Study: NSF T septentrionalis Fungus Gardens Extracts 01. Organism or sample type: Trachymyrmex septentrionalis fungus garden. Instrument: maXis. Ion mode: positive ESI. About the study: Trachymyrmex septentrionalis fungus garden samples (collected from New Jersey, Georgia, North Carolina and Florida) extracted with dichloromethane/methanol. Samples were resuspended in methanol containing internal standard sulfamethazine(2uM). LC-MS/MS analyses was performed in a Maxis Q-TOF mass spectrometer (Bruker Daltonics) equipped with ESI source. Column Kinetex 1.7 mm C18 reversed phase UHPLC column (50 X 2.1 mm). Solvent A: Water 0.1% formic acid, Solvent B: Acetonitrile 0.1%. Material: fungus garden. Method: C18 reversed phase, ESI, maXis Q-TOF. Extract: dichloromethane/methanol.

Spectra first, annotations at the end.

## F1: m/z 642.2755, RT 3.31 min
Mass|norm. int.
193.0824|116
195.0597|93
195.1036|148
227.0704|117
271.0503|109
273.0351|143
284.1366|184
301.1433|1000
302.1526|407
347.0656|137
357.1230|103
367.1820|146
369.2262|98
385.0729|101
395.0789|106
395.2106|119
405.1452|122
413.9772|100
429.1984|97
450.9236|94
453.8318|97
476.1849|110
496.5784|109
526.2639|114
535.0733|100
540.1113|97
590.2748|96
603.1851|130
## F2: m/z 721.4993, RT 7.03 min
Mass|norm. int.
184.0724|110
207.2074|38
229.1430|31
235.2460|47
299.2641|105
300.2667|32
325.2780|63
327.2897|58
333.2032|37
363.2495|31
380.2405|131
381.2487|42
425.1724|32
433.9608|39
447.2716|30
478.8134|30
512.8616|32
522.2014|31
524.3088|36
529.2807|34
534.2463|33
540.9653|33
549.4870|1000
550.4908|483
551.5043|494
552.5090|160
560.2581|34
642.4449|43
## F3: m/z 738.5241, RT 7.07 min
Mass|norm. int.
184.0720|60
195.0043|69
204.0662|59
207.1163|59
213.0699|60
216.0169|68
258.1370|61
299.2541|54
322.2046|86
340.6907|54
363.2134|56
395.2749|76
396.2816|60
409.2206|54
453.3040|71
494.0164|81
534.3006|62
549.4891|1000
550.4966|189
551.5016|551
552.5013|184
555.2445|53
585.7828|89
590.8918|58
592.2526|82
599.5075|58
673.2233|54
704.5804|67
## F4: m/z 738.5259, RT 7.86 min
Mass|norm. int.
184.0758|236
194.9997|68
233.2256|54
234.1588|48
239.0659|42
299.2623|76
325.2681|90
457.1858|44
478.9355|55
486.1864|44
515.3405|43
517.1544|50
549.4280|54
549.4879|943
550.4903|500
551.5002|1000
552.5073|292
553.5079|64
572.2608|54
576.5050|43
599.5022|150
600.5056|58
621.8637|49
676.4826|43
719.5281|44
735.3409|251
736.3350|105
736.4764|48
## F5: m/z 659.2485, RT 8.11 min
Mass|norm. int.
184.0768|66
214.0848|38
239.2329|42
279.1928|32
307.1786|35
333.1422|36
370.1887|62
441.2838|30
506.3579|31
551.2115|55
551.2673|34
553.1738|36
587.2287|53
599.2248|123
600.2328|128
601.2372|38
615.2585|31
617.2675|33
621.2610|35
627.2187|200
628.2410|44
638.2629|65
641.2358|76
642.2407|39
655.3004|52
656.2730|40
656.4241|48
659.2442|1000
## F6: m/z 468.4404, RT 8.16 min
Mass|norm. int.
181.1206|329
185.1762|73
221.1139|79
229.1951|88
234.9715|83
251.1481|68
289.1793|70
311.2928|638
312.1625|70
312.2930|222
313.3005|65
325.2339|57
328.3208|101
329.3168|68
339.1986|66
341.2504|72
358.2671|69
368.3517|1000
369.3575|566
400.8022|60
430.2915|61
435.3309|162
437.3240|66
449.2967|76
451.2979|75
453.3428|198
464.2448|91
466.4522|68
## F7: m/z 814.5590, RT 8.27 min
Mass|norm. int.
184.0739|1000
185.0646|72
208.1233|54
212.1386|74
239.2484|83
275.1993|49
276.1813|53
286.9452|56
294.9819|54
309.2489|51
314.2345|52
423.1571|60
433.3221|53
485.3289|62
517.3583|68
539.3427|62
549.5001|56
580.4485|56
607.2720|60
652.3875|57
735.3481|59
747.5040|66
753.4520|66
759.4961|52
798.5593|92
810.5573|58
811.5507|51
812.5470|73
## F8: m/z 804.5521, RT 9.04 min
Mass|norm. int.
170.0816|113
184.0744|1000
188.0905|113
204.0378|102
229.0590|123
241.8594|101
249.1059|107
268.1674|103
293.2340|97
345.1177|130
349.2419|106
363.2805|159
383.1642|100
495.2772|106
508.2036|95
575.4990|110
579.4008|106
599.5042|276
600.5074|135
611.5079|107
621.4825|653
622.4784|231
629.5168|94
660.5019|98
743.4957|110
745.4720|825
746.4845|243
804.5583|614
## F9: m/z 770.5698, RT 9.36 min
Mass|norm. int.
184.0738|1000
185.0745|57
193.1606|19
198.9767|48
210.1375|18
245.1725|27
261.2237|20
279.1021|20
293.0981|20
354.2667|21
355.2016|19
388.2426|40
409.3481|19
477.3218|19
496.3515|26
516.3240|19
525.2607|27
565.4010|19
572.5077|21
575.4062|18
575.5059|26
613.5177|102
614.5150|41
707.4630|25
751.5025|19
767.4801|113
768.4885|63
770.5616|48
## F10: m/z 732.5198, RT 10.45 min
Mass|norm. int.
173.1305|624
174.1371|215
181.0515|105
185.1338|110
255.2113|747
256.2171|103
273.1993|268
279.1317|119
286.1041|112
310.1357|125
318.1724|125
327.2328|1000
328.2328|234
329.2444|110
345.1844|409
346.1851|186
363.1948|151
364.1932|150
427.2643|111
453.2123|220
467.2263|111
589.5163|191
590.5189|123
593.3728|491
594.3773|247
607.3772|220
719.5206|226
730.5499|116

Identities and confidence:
F1 (642.2755): Ion formula C30H44NO14+; adduct and structure open. This ion alone may not settle the call.
F2 (721.4993): C38H74O10P+; most likely C38H73O10P as [M+H]+. No structure assigned.
F3 (738.5241): phosphatidylglycerol (or its isomer BMP); PG 32:1; C38H73O10P; [M+NH4]+. Sum composition; the individual chains are not resolved.
F4 (738.5259): Ion formula C38H77NO10P+; adduct and structure open. Class: Glycerophospholipids.
F5 (659.2485): Best formula C30H35FN6O10 as [M+H]+; not identified further.
F6 (468.4404): Ion formula C29H58NO3+; adduct and structure open.
F7 (814.5590): Ion formula C44H81NO10P+; adduct and structure open.
F8 (804.5521): PC 38:7, C46H78NO8P, [M+H]+; phosphatidylcholine by its class-specific fragments. Only the total of carbons and double bonds is known.
F9 (770.5698): Ion formula C43H81NO8P+; adduct and structure open. Class: Glycerophospholipids. Estimated probability 0.90.
F10 (732.5198): Ion formula C46H70NO6+; adduct and structure open. Estimated probability 0.92.
